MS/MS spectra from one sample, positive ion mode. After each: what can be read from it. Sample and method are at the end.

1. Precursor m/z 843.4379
{"mz_values": [85.0289,95.0860,109.1015,111.0807,127.0389,133.1013,135.1169,141.0182,145.0495,149.1324,159.0285,163.0599,163.1482,175.1480,177.1637,189.1638,201.1636,203.1799,207.1744,215.1794,219.1736,221.1903,293.1745,367.2997,395.3305,405.3148,407.3313,411.2864,423.3257,433.3108,439.3207,441.3360,451.3207,457.3317,469.3311,487.3414], "intensity_values": [1284,984,1079,619,865,732,717,5092,1346,1747,1014,1404,633,958,1528,1567,1047,1379,661,1116,630,635,814,784,1111,1161,1254,1507,3047,1034,2162,3503,3051,1105,9999,3288], "assignment": ["C4H5O2+","C7H11+","C8H13+","C7H11O+","C6H7O3+","C10H13+","C10H15+","C6H5O4+","C6H9O4+","C11H17+","C6H7O5+","C6H11O5+","C12H19+","C13H19+","C13H21+","C14H21+","C15H21+","C15H23+","C14H23O+","C16H23+","C15H23O+","C15H25O+","C17H25O4+","C26H39O+","C28H43O+","C29H41O+","C29H43O+","","C29H43O2+","C30H41O2+","C29H43O3+","C29H45O3+","C30H43O3+","C29H45O4+","C30H45O4+","C30H47O5+"]}
Ion C42H67O17+, likely [M+H]+ of C42H66O17; structure open. (p = 0.92). tR 328 s.

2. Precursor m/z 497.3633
{"mz_values": [81.0704,95.0860,107.0859,109.1013,111.0806,119.0857,121.1014,133.1011,135.1170,147.1167,149.1326,159.1169,161.1322,163.1477,173.1321,175.1480,177.1638,187.1481,189.1637,199.1478,201.1642,203.1798,205.1597,213.1631,215.1789,217.1586,219.1748,231.1742,353.2833,379.2971,407.3300,419.3300,437.3415,467.3526,479.3540,497.3630], "intensity_values": [1968,5449,2873,4318,2553,2556,3361,5039,3315,3466,7563,3051,4038,2298,3195,2885,5722,2771,5468,1958,3806,3032,2773,2209,2096,2270,2003,4765,3657,2125,2002,5786,9999,3117,2680,6210], "assignment": ["C6H9+","C7H11+","C8H11+","C8H13+","C7H11O+","C9H11+","C9H13+","C10H13+","C10H15+","C11H15+","C11H17+","C12H15+","C12H17+","C12H19+","C13H17+","C13H19+","C13H21+","C14H19+","C14H21+","C15H19+","C15H21+","C15H23+","C14H21O+","C16H21+","C16H23+","C15H21O+","C15H23O+","C16H23O+","C25H37O+","","C29H43O+","C30H43O+","C30H45O2+","C31H47O3+","C32H47O3+","precursor"]}
Ion formula C32H49O4+; adduct and structure open. Likely class: Prenol lipids. (p = 1.00). tR 349 s.

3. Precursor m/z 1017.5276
{"mz_values": [71.0498,85.0289,95.0861,109.1015,111.0441,111.0806,121.1013,129.0547,133.1012,141.0182,147.0653,149.1326,159.0285,159.1170,161.1327,177.1639,189.1638,201.1637,203.1793,205.1584,207.1744,215.1793,217.1585,231.1743,353.2850,379.2995,397.3091,407.3311,419.3304,425.3412,437.3414,455.3515,467.3528,479.3524,497.3624,515.3727], "intensity_values": [1008,4406,1279,1586,967,1010,973,2174,1144,2881,1230,1974,1059,1083,1197,2085,2522,1629,1466,997,1280,969,978,1903,1066,1605,986,1722,4570,2959,9999,3852,1411,2331,4982,2419], "assignment": ["C4H7O+","C4H5O2+","C7H11+","C8H13+","C6H7O2+","C7H11O+","C9H13+","C6H9O3+","C10H13+","C6H5O4+","C6H11O4+","C11H17+","C6H7O5+","C12H15+","C12H17+","C13H21+","C14H21+","C15H21+","C15H23+","C14H21O+","C14H23O+","C16H23+","C15H21O+","C16H23O+","C25H37O+","C27H39O+","C27H41O2+","C29H43O+","C30H43O+","C29H45O2+","C30H45O2+","C30H47O3+","C31H47O3+","C32H47O3+","C32H49O4+","C32H51O5+"]}
Ion formula C50H81O21+; adduct and structure open. Likely class: Prenol lipids. (p = 1.00). tR 350 s.

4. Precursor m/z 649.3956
{"mz_values": [141.0182,149.1320,189.1632,249.1793,287.0528,425.3401,437.3418,442.0966,455.3517,473.3651,496.0320,583.5941,649.3923], "intensity_values": [1269,274,433,259,540,565,4182,298,9999,1478,292,296,693], "assignment": ["C6H5O4+","","C14H21+","","","C29H45O2+","C30H45O2+","","C30H47O3+","C30H49O4+","","","precursor"]}
Ion C36H57O10+, likely [M+H]+ of C36H56O10; structure open. (p = 0.94). tR 352 s.

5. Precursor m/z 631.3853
{"mz_values": [82.9308,127.8680,133.1024,141.0180,154.8130,173.1320,189.1630,213.1633,269.1936,274.1340,336.9286,336.9620,337.0003,371.6833,381.2385,417.2712,419.3307,425.3422,437.3415,455.3513,613.3732,631.3888], "intensity_values": [759,558,598,666,594,690,1077,909,604,654,657,1329,690,615,640,664,685,1016,9999,9076,1449,3044], "assignment": ["","","","C6H5O4+","","C13H17+","C14H21+","C16H21+","","","","","","","","","C30H43O+","C29H45O2+","C30H45O2+","C30H47O3+","C36H53O8+","precursor"]}
Ion formula C36H55O9+; adduct and structure open. (p = 1.00). tR 352 s.

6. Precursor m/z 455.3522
{"mz_values": [81.0704,95.0858,107.0858,109.1013,111.0807,119.0854,121.1013,123.1168,133.1012,135.1169,147.1166,149.1328,159.1169,161.1325,163.1477,173.1321,175.1477,177.1634,187.1488,189.1640,201.1643,203.1794,205.1590,213.1635,215.1785,219.1744,231.1740,261.1849,289.2163,301.2159,315.2323,397.3106,419.3303,425.3410,437.3416,455.3524], "intensity_values": [1343,6337,2272,2544,1881,1279,2295,1843,1625,2695,1614,2859,1782,2212,1302,1291,2044,1514,1081,1874,2066,1748,1317,1343,1335,1815,2279,3523,1355,1201,1233,1601,2558,2763,8691,9999], "assignment": ["C6H9+","C7H11+","C8H11+","C8H13+","C7H11O+","C9H11+","C9H13+","C9H15+","C10H13+","C10H15+","C11H15+","C11H17+","C12H15+","C12H17+","C12H19+","C13H17+","C13H19+","C13H21+","C14H19+","C14H21+","C15H21+","C15H23+","C14H21O+","C16H21+","","C15H23O+","C16H23O+","C17H25O2+","C19H29O2+","C20H29O2+","C21H31O2+","C27H41O2+","C30H43O+","C29H45O2+","C30H45O2+","precursor"]}
Ion formula C30H47O3+; adduct and structure open. Possibly formed in the source. (p = 1.00). tR 356 s.

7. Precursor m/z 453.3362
{"mz_values": [81.0705,95.0858,107.0859,109.1013,111.0805,119.0857,121.1016,123.1167,135.1171,145.1011,147.1170,149.1326,159.1166,161.1320,163.1481,173.1328,175.1482,177.1636,187.1480,189.1633,201.1637,203.1792,215.1789,219.1377,233.1537,247.1690,259.1696,285.1846,287.2011,299.2006,313.2159,395.2938,407.3318,423.3250,435.3251,453.3361], "intensity_values": [901,3852,1407,1697,1238,1283,1335,948,1749,923,1866,2236,949,1599,998,1216,1272,1216,1861,2180,2895,1542,986,1328,1349,2230,4294,1297,2666,2058,1672,1421,2942,1407,4580,9999], "assignment": ["C6H9+","C7H11+","C8H11+","C8H13+","C7H11O+","C9H11+","C9H13+","C9H15+","C10H15+","C11H13+","C11H15+","C11H17+","C12H15+","C12H17+","C12H19+","C13H17+","C13H19+","C13H21+","C14H19+","C14H21+","C15H21+","C15H23+","C16H23+","C14H19O2+","C15H21O2+","C16H23O2+","C17H23O2+","C19H25O2+","C19H27O2+","C20H27O2+","C21H29O2+","C27H39O2+","C29H43O+","C29H43O2+","C30H43O2+","precursor"]}
Ion formula C30H45O3+; adduct and structure open. (p = 1.00). tR 390 s.

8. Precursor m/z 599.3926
{"mz_values": [81.0704,95.0860,107.0859,109.1014,119.0857,121.1014,123.1168,133.1012,135.1169,147.1167,149.1326,159.1168,161.1324,163.1480,173.1326,175.1481,177.1637,187.1482,189.1637,191.1792,201.1637,203.1793,215.1793,217.1950,219.1743,227.1789,229.1950,233.1899,243.2110,247.2058,257.2269,269.2258,405.3514,423.3622,581.3842,599.3940], "intensity_values": [2090,6581,2719,6962,2021,3347,2837,3379,5522,3208,4316,2002,4436,3798,2120,5766,5590,2617,6786,3518,4794,9999,5161,6083,2817,2023,6015,1888,1772,4748,1866,1850,5346,7900,4421,5488], "assignment": ["C6H9+","C7H11+","C8H11+","C8H13+","C9H11+","C9H13+","C9H15+","C10H13+","C10H15+","C11H15+","C11H17+","C12H15+","C12H17+","C12H19+","C13H17+","C13H19+","C13H21+","C14H19+","C14H21+","C14H23+","C15H21+","C15H23+","C16H23+","C16H25+","C15H23O+","C17H23+","C17H25+","C16H25O+","C18H27+","C17H27O+","C19H29+","C20H29+","C30H45+","C30H47O+","C36H53O6+","precursor"]}
Ion formula C36H55O7+; adduct and structure open. (p = 1.00). tR 402 s.

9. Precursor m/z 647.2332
{"mz_values": [55.0551,73.0655,129.1276,271.0600], "intensity_values": [1155,1039,453,9999], "assignment": ["C4H7+","C4H9O+","C8H17O+","C15H11O5+"]}
Tentative composition C32H39O14+. Likely class: Isoflavonoids. (p = 0.85). tR 410 s.

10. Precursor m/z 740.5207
{"mz_values": [67.0549,69.0705,81.0704,83.0861,93.0703,95.0859,97.1016,107.0859,109.1015,121.1014,123.1169,133.1014,135.1169,137.1325,149.1325,161.1324,163.1483,175.1481,245.2265,263.2368,306.2790,337.2733,599.5032], "intensity_values": [851,292,1334,317,381,1269,208,241,663,339,651,298,277,311,215,257,281,296,285,882,493,472,9999], "assignment": ["C5H7+","","C6H9+","","","C7H11+","","","C8H13+","","C9H15+","","","","","","","","","C18H31O+","C20H36NO+","C21H37O3+","C39H67O4+"]}
PE 36:4, C41H74NO8P, [M+H]+; phosphatidylethanolamine by its class-specific fragments. tR 419 s.

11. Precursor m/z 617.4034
{"mz_values": [81.0704,95.0860,107.0858,109.1016,119.0857,121.1014,123.1168,133.1014,135.1169,141.0179,147.1175,149.1327,159.0291,161.1323,163.1483,175.1483,177.1639,187.1483,189.1636,191.1791,201.1637,203.1793,215.1802,217.1946,219.1740,221.1900,229.1946,233.1892,243.2097,247.2060,273.2211,405.3501,423.3617,441.3726,581.3828,599.3916], "intensity_values": [1749,3872,1094,4973,1291,2374,2019,1968,2861,1927,2510,2392,3283,2768,2861,3466,3425,2590,3791,2429,3503,7411,2995,5248,1649,1897,2832,1295,1230,3122,1227,2031,9999,1612,1511,2113], "assignment": ["C6H9+","C7H11+","C8H11+","C8H13+","C9H11+","C9H13+","C9H15+","C10H13+","C10H15+","C6H5O4+","C11H15+","C11H17+","C6H7O5+","C12H17+","C12H19+","C13H19+","C13H21+","C14H19+","C14H21+","C14H23+","C15H21+","C15H23+","C16H23+","C16H25+","C15H23O+","C15H25O+","C17H25+","C16H25O+","","C17H27O+","C19H29O+","C30H45+","C30H47O+","C30H49O2+","C36H53O6+",""]}
Level 3: related to the [M+H]+ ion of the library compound, CC(=O)OCC1(C)C(OC(C)=O)CCC2(C)CC3CCC4=C(CC(=O)C5C4(C)CCC(OC(C)=O)C5(C)C)CC3(C)CC21, with +H2O (+18.0106 Da). 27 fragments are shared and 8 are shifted. Ion formula C36H57O8+. Suggests water added: a hydrated form, or a less dehydrated ion of the same compound. The formula is firmer than the structure. tR 419 s.

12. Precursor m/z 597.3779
{"mz_values": [67.0549,81.0705,93.0702,95.0859,107.0860,109.1012,119.0857,121.1011,123.1168,133.1012,135.1168,139.1118,147.1167,149.1326,159.1168,161.1321,163.1479,173.1324,175.1481,177.1636,187.1477,189.1639,201.1631,203.1795,215.1793,219.1736,227.1794,231.1744,245.1898,271.2053,273.2210,285.2218,421.3462,439.3576,579.3676,597.3770], "intensity_values": [2400,3706,2932,8603,3318,5649,2356,4575,2541,3928,6425,2090,3215,5854,2084,3632,2915,2245,4545,3012,3325,4274,3440,2330,3427,4606,2345,1838,9999,2003,2739,3518,9438,2023,2451,7734], "assignment": ["","C6H9+","C7H9+","C7H11+","C8H11+","C8H13+","C9H11+","C9H13+","C9H15+","C10H13+","C10H15+","","C11H15+","C11H17+","C12H15+","C12H17+","C12H19+","C13H17+","C13H19+","C13H21+","C14H19+","C14H21+","C15H21+","C15H23+","C16H23+","C15H23O+","C17H23+","","C17H25O+","","","","C30H45O+","","C36H51O6+","precursor"]}
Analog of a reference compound (CC(=O)OCC1(C)C(OC(C)=O)CCC2(C)CC3CCC4C(=CC(=O)C5C(C)(C)C(OC(C)=O)CCC45C)CC3(C)CC21); mass difference -2.0157, -H2. (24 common, 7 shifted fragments) Formula C36H52O7, [M+H]+. The scaffold is a hypothesis. tR 422 s.

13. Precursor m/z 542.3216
{"mz_values": [82.9134,86.0968,104.1073,146.9816,152.0049,168.8381,226.1372,337.0573,337.2725,458.5581,483.2477,542.3221], "intensity_values": [241,1460,9472,1147,249,281,243,377,371,286,9999,2236], "assignment": ["","C5H12N+","C5H14NO+","C2H5NaO4P+","","","","","","","C23H41NaO7P+","precursor"]}
Ion C26H50NNaO7P+, likely [M+Na]+ of C26H50NO7P; structure open. Likely class: Glycerophospholipids. (p = 0.99). tR 427 s.

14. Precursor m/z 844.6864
{"mz_values": [60.0451,77.9391,81.0704,109.0833,135.1171,184.0731,245.2256,262.2529,263.2361,280.2635,298.2737,384.3833,628.6013,634.1218,646.6146,664.6233,670.5371,682.6340,746.3489,833.9904], "intensity_values": [2320,316,318,256,285,622,688,2998,424,3386,1493,941,582,294,1573,9999,357,2531,494,320], "assignment": ["C2H6NO+","","","","","","C18H29+","C18H32N+","C18H31O+","C18H34NO+","C18H36NO2+","C24H50NO2+","","","C42H80NO3+","C42H82NO4+","","C42H84NO5+","",""]}
Ion C48H94NO10+, likely [M+H]+ of C48H93NO10; structure open. Likely class: Sphingolipids. (p = 0.97). tR 442 s.

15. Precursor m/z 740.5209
{"mz_values": [67.0549,69.0705,81.0704,83.0860,93.0702,95.0859,97.1016,107.0858,109.1014,121.1012,123.1168,133.1010,135.1168,137.1324,147.1168,161.1323,163.1480,175.1476,245.2260,263.2366,306.2789,337.2732,599.5027], "intensity_values": [867,340,1433,309,474,1235,257,295,770,483,646,265,384,269,227,265,237,209,203,839,445,492,9999], "assignment": ["C5H7+","","C6H9+","","C7H9+","C7H11+","","","C8H13+","C9H13+","C9H15+","","","","","","","","","C18H31O+","C20H36NO+","C21H37O3+","C39H67O4+"]}
PE 36:4, C41H74NO8P, [M+H]+; phosphatidylethanolamine by its class-specific fragments. Only the total of carbons and double bonds is known. tR 461 s.

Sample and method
Organism: Genista tinctoria
Mass spectrometer: Orbitrap Fusion
Setting: botanical garden, adult live plants
Data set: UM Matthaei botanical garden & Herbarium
